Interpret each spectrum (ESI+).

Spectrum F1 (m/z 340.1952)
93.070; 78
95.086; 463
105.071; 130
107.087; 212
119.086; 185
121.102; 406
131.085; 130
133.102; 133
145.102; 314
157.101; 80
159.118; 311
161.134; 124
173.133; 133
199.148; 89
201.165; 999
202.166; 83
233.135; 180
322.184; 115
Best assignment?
Ion C18H30NO3S+, likely [M+H]+ of C18H29NO3S; structure open. Retention time: 4.5 min.
Fragment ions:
- m/z 93.070 C7H9+
- m/z 95.086 C7H11+
- m/z 105.071 C8H9+
- m/z 119.086 C9H11+
- m/z 121.102 C9H13+
- m/z 131.085 C10H11+
- m/z 133.102 C10H13+
- m/z 145.102 C11H13+ (loss of C7H17NO3S)
- m/z 157.101 C12H13+ (loss of C6H17NO3S)
- m/z 159.118 C12H15+ (loss of C6H15NO3S)
- m/z 173.133 C13H17+ (loss of C5H13NO3S)
- m/z 199.148 C15H19+ (loss of C3H11NO3S)
- m/z 201.165 C15H21+ (loss of C3H9NO3S)
- m/z 322.184 C18H28NO2S+ (loss of H2O)

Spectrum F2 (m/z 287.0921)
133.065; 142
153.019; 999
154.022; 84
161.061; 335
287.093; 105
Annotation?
Putatively isosakuranetin (C16H14O5, [M+H]+): COc1ccc(C2CC(=O)c3c(O)cc(O)cc3O2)cc1. Retention time: 4.6 min.
Fragment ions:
- m/z 133.065 C9H9O+ (loss of C7H6O4)
- m/z 153.019 C7H5O4+ (loss of C9H10O)
- m/z 161.061 C10H9O2+ (loss of C6H6O3)
- m/z 287.093 C16H15O5+ (precursor)

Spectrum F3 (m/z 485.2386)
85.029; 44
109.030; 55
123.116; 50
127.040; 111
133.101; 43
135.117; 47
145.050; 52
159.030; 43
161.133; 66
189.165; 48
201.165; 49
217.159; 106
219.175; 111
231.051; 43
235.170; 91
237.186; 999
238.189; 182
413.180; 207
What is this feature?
Ion C24H37O10+, likely [M+H]+ of C24H36O10; structure open. Class: Prenol lipids. Retention time: 4.6 min.
Fragment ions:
- m/z 85.029 C4H5O2+
- m/z 109.030 C6H5O2+
- m/z 127.040 C6H7O3+
- m/z 133.101 C10H13+
- m/z 135.117 C10H15+
- m/z 145.050 C6H9O4+
- m/z 159.030 C6H7O5+
- m/z 161.133 C12H17+
- m/z 189.165 C14H21+
- m/z 201.165 C15H21+
- m/z 217.159 C15H21O+
- m/z 219.175 C15H23O+
- m/z 231.051 C9H11O7+
- m/z 235.170 C15H23O2+
- m/z 237.186 C15H25O2+

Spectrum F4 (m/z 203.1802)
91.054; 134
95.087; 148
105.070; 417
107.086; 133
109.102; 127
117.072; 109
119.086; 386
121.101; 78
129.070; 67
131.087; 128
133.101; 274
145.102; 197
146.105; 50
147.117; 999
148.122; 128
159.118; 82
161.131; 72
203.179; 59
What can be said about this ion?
The ion is C15H23+. Retention time: 4.6 min.
Fragment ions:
- m/z 91.054 C7H7+ (loss of C8H16)
- m/z 95.087 C7H11+ (loss of C8H12)
- m/z 105.070 C8H9+ (loss of C7H14)
- m/z 107.086 C8H11+ (loss of C7H12)
- m/z 109.102 C8H13+ (loss of C7H10)
- m/z 119.086 C9H11+ (loss of C6H12)
- m/z 121.101 C9H13+ (loss of C6H10)
- m/z 131.087 C10H11+ (loss of C5H12)
- m/z 145.102 C11H13+ (loss of C4H10)
- m/z 147.117 C11H15+ (loss of C4H8)
- m/z 203.179 C15H23+ (precursor)

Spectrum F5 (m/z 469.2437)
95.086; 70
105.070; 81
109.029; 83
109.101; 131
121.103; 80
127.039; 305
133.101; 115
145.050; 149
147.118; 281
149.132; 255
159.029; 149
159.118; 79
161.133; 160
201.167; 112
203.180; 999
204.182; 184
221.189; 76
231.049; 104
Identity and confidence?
The ion is C24H37O9+. Retention time: 4.6 min.
Fragment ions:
- m/z 95.086 C7H11+
- m/z 105.070 C8H9+
- m/z 109.029 C6H5O2+
- m/z 109.101 C8H13+
- m/z 127.039 C6H7O3+
- m/z 133.101 C10H13+
- m/z 145.050 C6H9O4+
- m/z 147.118 C11H15+
- m/z 149.132 C11H17+
- m/z 159.029 C6H7O5+
- m/z 159.118 C12H15+
- m/z 161.133 C12H17+
- m/z 203.180 C15H23+

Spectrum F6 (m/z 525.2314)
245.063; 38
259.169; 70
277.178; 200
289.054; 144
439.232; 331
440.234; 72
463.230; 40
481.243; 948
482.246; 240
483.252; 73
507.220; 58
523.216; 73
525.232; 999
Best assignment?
Ion C24H38NaO11+, likely [M+Na]+ of C24H38O11; structure open. Class: Prenol lipids. Retention time: 4.6 min.
Fragment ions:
- m/z 245.063 C8H14NaO7+
- m/z 259.169 C15H24NaO2+
- m/z 277.178 C15H26NaO3+
- m/z 289.054 C9H14NaO9+
- m/z 439.232 C21H36NaO8+ (loss of C3H2O3)
- m/z 463.230 C23H36NaO8+ (loss of CH2O3)
- m/z 481.243 C23H38NaO9+ (loss of CO2)
- m/z 507.220 C24H36NaO10+ (loss of H2O)
- m/z 525.232 C24H38NaO11+ (precursor)

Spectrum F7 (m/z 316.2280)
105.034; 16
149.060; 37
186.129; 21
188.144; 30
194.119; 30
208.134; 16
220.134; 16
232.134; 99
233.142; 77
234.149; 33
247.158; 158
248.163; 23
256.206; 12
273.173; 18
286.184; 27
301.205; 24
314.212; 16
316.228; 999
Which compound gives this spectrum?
The ion is C20H30NO2+. Retention time: 4.7 min.
Fragment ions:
- m/z 105.034 C7H5O+
- m/z 149.060 C9H9O2+ (loss of C11H21N)
- m/z 186.129 C13H16N+ (loss of C7H14O2)
- m/z 188.144 C13H18N+ (loss of C7H12O2)
- m/z 208.134 C12H18NO2+ (loss of C8H12)
- m/z 220.134 C13H18NO2+ (loss of C7H12)
- m/z 232.134 C14H18NO2+ (loss of C6H12)
- m/z 233.142 C14H19NO2+•
- m/z 234.149 C14H20NO2+ (loss of C6H10)
- m/z 247.158 C15H21NO2+•
- m/z 256.206 C18H26N+ (loss of C2H4O2)
- m/z 273.173 C17H23NO2+•
- m/z 301.205 C19H27NO2+•
- m/z 316.228 C20H30NO2+ (precursor)

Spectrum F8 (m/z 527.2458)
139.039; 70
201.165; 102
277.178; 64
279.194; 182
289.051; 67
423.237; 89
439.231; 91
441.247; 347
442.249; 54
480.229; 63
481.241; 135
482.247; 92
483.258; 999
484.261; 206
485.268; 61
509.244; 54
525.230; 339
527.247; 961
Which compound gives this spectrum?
Ion C24H40NaO11+, likely [M+Na]+ of C24H40O11; structure open. Class: Prenol lipids. Retention time: 4.8 min.
Fragment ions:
- m/z 139.039 C7H7O3+
- m/z 201.165 C15H21+
- m/z 277.178 C15H26NaO3+
- m/z 279.194 C15H28NaO3+
- m/z 439.231 C21H36NaO8+ (loss of C3H4O3)
- m/z 441.247 C21H38NaO8+ (loss of C3H2O3)
- m/z 481.241 C23H38NaO9+ (loss of CH2O2)
- m/z 483.258 C23H40NaO9+ (loss of CO2)
- m/z 527.247 C24H40NaO11+ (precursor)

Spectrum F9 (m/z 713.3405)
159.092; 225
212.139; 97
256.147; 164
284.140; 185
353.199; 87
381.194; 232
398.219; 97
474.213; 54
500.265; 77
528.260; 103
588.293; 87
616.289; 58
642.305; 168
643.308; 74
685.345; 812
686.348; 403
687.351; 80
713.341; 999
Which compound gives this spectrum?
Ion C37H45N8O7+, likely [M+H]+ of C37H44N8O7; structure open. Class: Carboxylic acids and derivatives. Retention time: 4.8 min.
Fragment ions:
- m/z 159.092 C10H11N2+
- m/z 212.139 C10H18N3O2+
- m/z 284.140 C16H18N3O2+
- m/z 588.293 C31H38N7O5+ (loss of C6H7NO2)
- m/z 616.289 C32H38N7O6+ (loss of C5H7NO)
- m/z 642.305 C34H40N7O6+ (loss of C3H5NO)
- m/z 685.345 C36H45N8O6+ (loss of CO)
- m/z 713.341 C37H45N8O7+ (precursor)
Ranked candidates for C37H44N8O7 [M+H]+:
- CC1NC(=O)CNC(=O)CNC(=O)C(Cc2ccccc2)NC(=O)C(Cc2c[nH]c3ccccc23)NC(=O)C2CCCN2C(=O)C2CCCN2C1=O (in silico) (0.21)
- not listed (0.79)

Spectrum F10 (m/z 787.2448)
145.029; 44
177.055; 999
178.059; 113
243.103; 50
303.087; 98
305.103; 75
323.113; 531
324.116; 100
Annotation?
The ion is C38H43O18+. Class: Flavonoids. Retention time: 4.9 min.
Fragment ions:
- m/z 145.029 C9H5O2+
- m/z 177.055 C10H9O3+
- m/z 243.103 C15H15O3+
- m/z 303.087 C16H15O6+
- m/z 305.103 C16H17O6+
- m/z 323.113 C16H19O7+

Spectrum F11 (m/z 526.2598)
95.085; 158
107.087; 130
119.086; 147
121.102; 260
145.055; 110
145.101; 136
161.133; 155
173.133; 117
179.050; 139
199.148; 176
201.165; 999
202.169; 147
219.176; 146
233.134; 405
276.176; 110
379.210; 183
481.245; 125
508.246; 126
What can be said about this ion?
C26H33FN7O4+ fits the precursor and fragments; [M+H]+ of C26H32FN7O4. Structure not assigned. Retention time: 4.9 min.
Fragment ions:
- m/z 107.087 C5H12FO+
- m/z 119.086 C9H11+
- m/z 121.102 C9H13+
- m/z 145.101 C11H13+
- m/z 161.133 C12H17+
- m/z 173.133 C13H17+
- m/z 179.050 C13H7O+
- m/z 201.165 C15H21+
- m/z 481.245 C24H31N7O4+•
- m/z 508.246 C26H31FN7O3+ (loss of H2O)

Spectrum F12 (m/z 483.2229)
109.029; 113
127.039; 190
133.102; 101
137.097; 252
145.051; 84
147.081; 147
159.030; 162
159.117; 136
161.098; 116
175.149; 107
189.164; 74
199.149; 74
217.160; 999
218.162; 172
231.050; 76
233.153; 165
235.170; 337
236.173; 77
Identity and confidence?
Ion C24H35O10+, likely [M+H]+ of C24H34O10; structure open. Class: Prenol lipids. Retention time: 5.0 min.
Fragment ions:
- m/z 109.029 C6H5O2+
- m/z 127.039 C6H7O3+
- m/z 133.102 C10H13+
- m/z 137.097 C9H13O+
- m/z 147.081 C10H11O+
- m/z 159.030 C6H7O5+
- m/z 159.117 C12H15+
- m/z 175.149 C13H19+
- m/z 189.164 C14H21+
- m/z 199.149 C15H19+
- m/z 217.160 C15H21O+
- m/z 231.050 C9H11O7+
- m/z 233.153 C15H21O2+
- m/z 235.170 C15H23O2+

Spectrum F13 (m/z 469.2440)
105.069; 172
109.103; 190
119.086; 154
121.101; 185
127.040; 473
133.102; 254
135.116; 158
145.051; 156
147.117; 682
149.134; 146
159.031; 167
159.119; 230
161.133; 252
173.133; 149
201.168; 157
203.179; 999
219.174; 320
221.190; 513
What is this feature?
The ion is C24H37O9+. Retention time: 5.0 min.
Fragment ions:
- m/z 105.069 C8H9+
- m/z 119.086 C9H11+
- m/z 121.101 C9H13+
- m/z 133.102 C10H13+
- m/z 145.051 C6H9O4+
- m/z 147.117 C11H15+
- m/z 149.134 C11H17+
- m/z 161.133 C12H17+
- m/z 173.133 C13H17+
- m/z 203.179 C15H23+
- m/z 219.174 C15H23O+
- m/z 221.190 C15H25O+

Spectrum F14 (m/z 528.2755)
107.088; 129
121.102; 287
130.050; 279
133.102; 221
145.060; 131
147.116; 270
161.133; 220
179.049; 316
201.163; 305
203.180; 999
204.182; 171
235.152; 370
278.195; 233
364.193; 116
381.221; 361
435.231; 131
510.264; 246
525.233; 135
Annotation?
Ion C25H42N3O7S+, likely [M+H]+ of C25H41N3O7S; structure open. Retention time: 5.1 min.
Fragment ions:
- m/z 121.102 C9H13+
- m/z 130.050 C5H8NO3+
- m/z 133.102 C10H13+
- m/z 145.060 C5H9N2O3+
- m/z 161.133 C12H17+
- m/z 203.180 C15H23+
- m/z 235.152 C15H23S+
- m/z 278.195 C17H28NS+
- m/z 381.221 C20H33N2O3S+ (loss of C5H9NO4)
- m/z 435.231 C23H35N2O4S+ (loss of C2H7NO3)
- m/z 510.264 C25H40N3O6S+ (loss of H2O)

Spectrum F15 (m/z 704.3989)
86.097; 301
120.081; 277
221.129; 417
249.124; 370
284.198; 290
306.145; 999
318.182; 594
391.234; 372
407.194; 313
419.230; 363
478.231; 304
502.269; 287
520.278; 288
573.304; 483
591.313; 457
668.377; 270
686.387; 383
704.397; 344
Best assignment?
Ion C34H54N7O9+, likely [M+H]+ of C34H53N7O9; structure open. Retention time: 5.2 min.
Fragment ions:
- m/z 86.097 C5H12N+
- m/z 120.081 C8H10N+
- m/z 221.129 C12H17N2O2+
- m/z 249.124 C13H17N2O3+
- m/z 284.198 C14H26N3O3+
- m/z 318.182 C17H24N3O3+
- m/z 407.194 C19H27N4O6+
- m/z 478.231 C22H32N5O7+
- m/z 502.269 C25H36N5O6+
- m/z 520.278 C25H38N5O7+ (loss of C9H16N2O2)
- m/z 573.304 C28H41N6O7+ (loss of C6H13NO2)
- m/z 591.313 C28H43N6O8+ (loss of C6H11NO)
- m/z 668.377 C34H50N7O7+ (loss of 2 H2O)
- m/z 686.387 C34H52N7O8+ (loss of H2O)
- m/z 704.397 C34H54N7O9+ (precursor)

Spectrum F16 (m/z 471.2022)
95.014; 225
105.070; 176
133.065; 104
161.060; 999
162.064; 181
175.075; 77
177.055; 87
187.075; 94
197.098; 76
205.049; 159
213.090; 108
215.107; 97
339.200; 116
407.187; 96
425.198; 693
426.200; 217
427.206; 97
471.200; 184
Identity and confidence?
[M+H]+ of C26H30O8: Limonin, CC1(C)OC2CC(=O)OCC23C1CC(=O)C1(C)C3CCC2(C)C(c3ccoc3)OC(=O)C3OC321, or an isomer much like it. Retention time: 5.5 min.
Fragment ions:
- m/z 95.014 C5H3O2+
- m/z 105.070 C8H9+
- m/z 133.065 C9H9O+
- m/z 161.060 C10H9O2+
- m/z 177.055 C10H9O3+
- m/z 187.075 C12H11O2+
- m/z 197.098 C14H13O+
- m/z 215.107 C14H15O2+
- m/z 407.187 C25H27O5+ (loss of CH2O2 + H2O)
- m/z 425.198 C25H29O6+ (loss of CH2O2)
- m/z 471.200 C26H31O8+ (precursor)
Ranked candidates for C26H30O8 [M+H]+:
- Limonin, CC1(C)OC2CC(=O)OCC23C1CC(=O)C1(C)C3CCC2(C)C(c3ccoc3)OC(=O)C3OC321 (0.45)
- not listed (0.55)

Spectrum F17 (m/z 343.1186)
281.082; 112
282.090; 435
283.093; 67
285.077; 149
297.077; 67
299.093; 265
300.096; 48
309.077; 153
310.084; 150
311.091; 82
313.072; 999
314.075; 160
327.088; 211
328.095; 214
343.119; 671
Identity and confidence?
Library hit: Scutellarein tetramethyl ether; C19H18O6; [M+H]+; COc1ccc(-c2cc(=O)c3c(OC)c(OC)c(OC)cc3o2)cc1. Retention time: 5.8 min.
Fragment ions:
- m/z 281.082 C17H13O4+ (loss of C2H6O2)
- m/z 282.090 C17H14O4+•
- m/z 285.077 C16H13O5+ (loss of C3H6O)
- m/z 297.077 C17H13O5+ (loss of C2H6O)
- m/z 299.093 C17H15O5+ (loss of C2H4O)
- m/z 309.077 C18H13O5+ (loss of CH6O)
- m/z 310.084 C18H14O5+•
- m/z 311.091 C18H15O5+ (loss of CH4O)
- m/z 313.072 C17H13O6+ (loss of C2H6)
- m/z 327.088 C18H15O6+ (loss of CH4)
- m/z 328.095 C18H16O6+•
- m/z 343.119 C19H19O6+ (precursor)

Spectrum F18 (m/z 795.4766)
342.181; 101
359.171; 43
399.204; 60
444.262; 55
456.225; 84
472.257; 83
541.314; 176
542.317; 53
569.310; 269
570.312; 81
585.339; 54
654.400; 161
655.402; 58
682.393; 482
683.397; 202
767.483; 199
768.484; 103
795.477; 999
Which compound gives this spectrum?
Ion C41H63N8O8+, likely [M+H]+ of C41H62N8O8; structure open. Class: Carboxylic acids and derivatives. Retention time: 6.1 min.
Fragment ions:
- m/z 456.225 C23H30N5O5+
- m/z 472.257 C24H34N5O5+
- m/z 682.393 C35H52N7O7+ (loss of C6H11NO)
- m/z 767.483 C40H63N8O7+ (loss of CO)
- m/z 795.477 C41H63N8O8+ (precursor)
Ranked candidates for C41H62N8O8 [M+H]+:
- CC(C)CC1N=C(O)C(CC(C)C)N=C(O)C(CC(C)C)N=C(O)CN=C(O)CN=C(O)C(Cc2ccccc2)N=C(O)C2CCCN2C(=O)C2CCCN2C1=O (0.20)
- CCC(C)C1N=C(O)C(CC(C)C)N=C(O)C(CC(C)C)N=C(O)CN=C(O)CN=C(O)C(Cc2ccccc2)N=C(O)C2CCCN2C(=O)C2CCCN2C1=O (in silico) (0.05)
- CCC(C)C1N=C(O)C(CC(C)C)N=C(O)CN=C(O)CN=C(O)C(Cc2ccccc2)N=C(O)C2CCCN2C(=O)C2CCCN2C(=O)C(CC(C)C)N=C1O (in silico) (0.05)
- CCC(C)C1N=C(O)CN=C(O)CN=C(O)C(Cc2ccccc2)N=C(O)C2CCCN2C(=O)C2CCCN2C(=O)C(CC(C)C)N=C(O)C(CC(C)C)N=C1O (in silico) (0.03)
- not listed (0.67)

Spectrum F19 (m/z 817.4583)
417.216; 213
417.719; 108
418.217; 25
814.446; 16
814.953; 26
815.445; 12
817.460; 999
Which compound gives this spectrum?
Ion C41H62N8NaO8+, likely [M+Na]+ of C41H62N8O8; structure open. Class: Carboxylic acids and derivatives. This ion alone may not settle the call. Retention time: 6.1 min.

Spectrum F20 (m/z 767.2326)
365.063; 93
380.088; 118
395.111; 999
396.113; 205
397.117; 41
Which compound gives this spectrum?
The ion is C40H40NaO14+. Class: Flavonoids. Retention time: 6.1 min.
Fragment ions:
- m/z 380.088 C19H17NaO7+•
- m/z 395.111 C20H20NaO7+

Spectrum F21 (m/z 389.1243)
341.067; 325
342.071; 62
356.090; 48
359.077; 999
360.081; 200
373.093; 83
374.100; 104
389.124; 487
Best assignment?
5-Demethylnobiletin, C20H20O8, [M+H]+, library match (level 2). SMILES Oc1c(OC)c(OC)c(OC)c2oc(-c3ccc(OC)c(OC)c3)cc(=O)c12. Retention time: 6.3 min.
Fragment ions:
- m/z 341.067 C18H13O7+ (loss of C2H8O)
- m/z 359.077 C18H15O8+ (loss of C2H6)
- m/z 373.093 C19H17O8+ (loss of CH4)
- m/z 374.100 C19H18O8+•
- m/z 389.124 C20H21O8+ (precursor)

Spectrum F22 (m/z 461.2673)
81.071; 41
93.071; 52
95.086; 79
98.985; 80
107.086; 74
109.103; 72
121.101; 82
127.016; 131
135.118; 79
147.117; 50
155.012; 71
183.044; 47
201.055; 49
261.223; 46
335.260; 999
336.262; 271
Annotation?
Ion C23H42O7P+, likely [M+H]+ of C23H41O7P; structure open. Class: Glycerophospholipids. Retention time: 7.1 min.
Fragment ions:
- m/z 81.071 C6H9+
- m/z 93.071 C7H9+
- m/z 95.086 C7H11+
- m/z 98.985 H4O4P+
- m/z 107.086 C8H11+
- m/z 121.101 C9H13+
- m/z 127.016 C2H8O4P+
- m/z 135.118 C10H15+
- m/z 147.117 C11H15+
- m/z 155.012 C3H8O5P+
- m/z 201.055 C12H9O3+
- m/z 261.223 C18H29O+
- m/z 335.260 C21H35O3+ (loss of C2H7O4P)
Ranked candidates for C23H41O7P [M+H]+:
- CCC=CCC=CCC=CCCCCCCCC(=O)OCC(O)COP(=O)(O)OCC (0.44)
- CCC=CCC=CCC=CCCCCCCCC(=O)OC(CO)COP(=O)(O)OCC (in silico) (0.04)
- not listed (0.52)

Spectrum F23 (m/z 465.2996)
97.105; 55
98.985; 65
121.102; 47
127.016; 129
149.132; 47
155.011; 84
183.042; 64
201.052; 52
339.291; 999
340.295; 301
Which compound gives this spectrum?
Ion C23H46O7P+, likely [M+H]+ of C23H45O7P; structure open. Class: Glycerophospholipids. Retention time: 8.0 min.
Fragment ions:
- m/z 98.985 H4O4P+
- m/z 121.102 C9H13+
- m/z 127.016 C2H8O4P+
- m/z 155.011 C3H8O5P+
- m/z 183.042 C5H12O5P+
- m/z 201.052 C5H14O6P+
- m/z 339.291 C21H39O3+ (loss of C2H7O4P)
Ranked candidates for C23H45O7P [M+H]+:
- CCCCCCCCC=CCCCCCCCC(=O)OCC(O)COP(=O)(O)OCC (0.48)
- CCCCCCCCC=CCCCCCCCC(=O)OCC(O)COP(=O)(OC)OC (0.19)
- not listed (0.33)

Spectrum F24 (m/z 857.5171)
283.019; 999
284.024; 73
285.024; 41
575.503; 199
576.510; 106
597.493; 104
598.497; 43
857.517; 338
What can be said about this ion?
Ion C43H79NaO13P+, likely [M+Na]+ of C43H79O13P; structure open. Class: Glycerophospholipids. Retention time: 9.0 min.
Fragment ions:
- m/z 283.019 C6H13NaO9P+
- m/z 597.493 C39H65O4+
- m/z 857.517 C43H79NaO13P+ (precursor)

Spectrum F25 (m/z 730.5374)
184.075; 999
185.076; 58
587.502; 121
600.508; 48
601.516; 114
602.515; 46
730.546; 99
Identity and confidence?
[M+H]+ of PC 32:2, C40H76NO8P (rule-based lipid annotation). Retention time: 9.1 min.
Fragment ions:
- m/z 184.075 C5H15NO4P+
- m/z 602.515 C38H68NO4+ (loss of C2H9O4P)
- m/z 730.546 C40H77NO8P+ (precursor)

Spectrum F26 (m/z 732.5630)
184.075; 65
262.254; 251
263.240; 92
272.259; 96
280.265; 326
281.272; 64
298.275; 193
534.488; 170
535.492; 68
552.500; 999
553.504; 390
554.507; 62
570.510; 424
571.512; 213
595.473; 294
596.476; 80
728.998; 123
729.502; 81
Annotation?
Ion C40H78NO10+, likely [M+H]+ of C40H77NO10; structure open. Retention time: 9.7 min.
Fragment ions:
- m/z 262.254 C18H32N+
- m/z 272.259 C16H34NO2+
- m/z 280.265 C18H34NO+
- m/z 298.275 C18H36NO2+
- m/z 534.488 C34H64NO3+ (loss of C6H14O7)
- m/z 552.500 C34H66NO4+ (loss of C6H12O6)
- m/z 570.510 C34H68NO5+ (loss of C6H10O5)
- m/z 571.512 C38H67O3+ (loss of C2H11NO7)

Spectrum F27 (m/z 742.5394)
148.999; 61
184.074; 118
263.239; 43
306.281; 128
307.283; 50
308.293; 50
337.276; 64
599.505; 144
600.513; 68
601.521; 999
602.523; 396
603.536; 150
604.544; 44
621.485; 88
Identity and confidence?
The ion is C41H77NO8P+. Class: Glycerophospholipids. Retention time: 9.9 min.
Fragment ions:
- m/z 184.074 C5H15NO4P+
- m/z 263.239 C18H31O+
- m/z 306.281 C20H36NO+
- m/z 337.276 C21H37O3+
- m/z 599.505 C39H67O4+ (loss of C2H10NO4P)
- m/z 600.513 C35H71NO4P+ (loss of C6H6O4)
- m/z 601.521 C39H69O4+ (loss of C2H8NO4P)
- m/z 603.536 C39H71O4+ (loss of C2H6NO4P)
- m/z 621.485 C34H70O7P+ (loss of C7H7NO)

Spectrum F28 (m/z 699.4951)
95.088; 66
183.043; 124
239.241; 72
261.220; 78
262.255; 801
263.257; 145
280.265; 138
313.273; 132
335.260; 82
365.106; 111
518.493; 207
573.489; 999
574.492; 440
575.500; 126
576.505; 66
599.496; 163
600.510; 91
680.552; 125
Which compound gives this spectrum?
[M+H]+ of C39H71O8P: CCC=CCC=CCC=CCCCCCCCC(=O)OC(COC(=O)CCCCCCCCCCCCCCC)COP(=O)(O)OCC, or an isomer much like it. Retention time: 10.1 min.
Fragment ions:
- m/z 183.043 C5H12O5P+
- m/z 313.273 C19H37O3+
- m/z 335.260 C21H35O3+
- m/z 573.489 C37H65O4+ (loss of C2H7O4P)
Ranked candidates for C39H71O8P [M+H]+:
- CCC=CCC=CCC=CCCCCCCCC(=O)OC(COC(=O)CCCCCCCCCCCCCCC)COP(=O)(O)OCC (0.46)
- CCCCC=CCCCCCCCC(=O)OCC(COP(=O)(O)OCC)OC(=O)CCCCCCCCCC=CCC=CCCCCC (0.04)
- CCCCC=CCC=CCCCCCCCC(=O)OC(COC(=O)CCCCCCCC=CCCCCCCC)COP(=O)(O)OCC (0.04)
- CCC=CCC=CCC=CCCCCCCCC(=O)OCC(COP(=O)(O)OCC)OC(=O)CCCCCCCCCCCCCCC (in silico) (0.03)
- not listed (0.43)

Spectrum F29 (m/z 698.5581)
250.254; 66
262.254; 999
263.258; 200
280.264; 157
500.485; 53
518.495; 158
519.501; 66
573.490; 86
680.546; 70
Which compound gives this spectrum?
Ion C40H76NO8+, likely [M+H]+ of C40H75NO8; structure open. Class: Sphingolipids. Retention time: 10.2 min.
Fragment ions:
- m/z 250.254 C17H32N+
- m/z 262.254 C18H32N+
- m/z 280.264 C18H34NO+
- m/z 500.485 C34H62NO+ (loss of C6H14O7)
- m/z 518.495 C34H64NO2+ (loss of C6H12O6)
- m/z 573.490 C37H65O4+ (loss of C3H11NO4)
- m/z 680.546 C40H74NO7+ (loss of H2O)

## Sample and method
Source given for the study: food metagenome
Mass spectrometer: maXis
Sample: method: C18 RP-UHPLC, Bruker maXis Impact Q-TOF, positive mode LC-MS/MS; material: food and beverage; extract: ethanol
Dataset: Global Foodomics dataset 3500
Repository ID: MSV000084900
